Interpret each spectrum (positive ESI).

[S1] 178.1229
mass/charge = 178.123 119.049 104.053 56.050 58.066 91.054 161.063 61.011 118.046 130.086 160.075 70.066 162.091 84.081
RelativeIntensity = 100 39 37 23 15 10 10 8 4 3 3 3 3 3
ion = [C11H16NO+ precursor] [C8H7O+ loss of C3H9N] - [C3H6N+] [C3H8N+] [C7H7+ loss of C4H9NO] - - - - - [C4H8N+] [C10H12NO+ loss of CH4] [C5H10N+ loss of C6H6O]
ID: Ion formula C11H16NO+; adduct and structure open. Estimated probability 0.99. Eluted at 57 s.
Structure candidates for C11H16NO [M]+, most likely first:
trimethyl(phenacyl)azanium, C[N+](C)(C)CC(=O)c1ccccc1 0.24
(2-formylphenyl)methyl-trimethylazanium, C[N+](C)(C)Cc1ccccc1C=O 0.14
none of these 0.62

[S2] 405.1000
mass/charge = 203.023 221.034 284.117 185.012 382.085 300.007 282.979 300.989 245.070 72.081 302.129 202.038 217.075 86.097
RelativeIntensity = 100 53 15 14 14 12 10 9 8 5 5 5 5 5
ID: Unknown. Eluted at 57 s.

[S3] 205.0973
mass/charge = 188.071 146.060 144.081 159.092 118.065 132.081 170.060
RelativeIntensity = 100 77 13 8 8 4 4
ion = [C11H10NO2+ loss of NH3] [C9H8NO+ loss of C2H5NO] [C10H10N+ loss of CH3NO2] [C10H11N2+ loss of CH2O2] [C8H8N+ loss of C3H5NO2] [C9H10N+ loss of C2H3NO2] [C11H8NO+ loss of H2O + NH3]
ID: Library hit: Tryptophan; C11H12N2O2; [M+H]+; NC(Cc1c[nH]c2ccccc12)C(=O)O. The spectrum does not separate it from O=C(O)CNCc1c[nH]c2ccccc12. Compound class: Organoheterocyclic compounds > Indoles and derivatives. Eluted at 65 s.

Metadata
Species: Homo sapiens
MS platform: Q Exactive
Material: feces
Method: C18 positive ESI, Q Exactive
Clinical group: healthy
Extract: ethanol-water (9:1)
Study: Amerindians UrbanizationGradient
MassIVE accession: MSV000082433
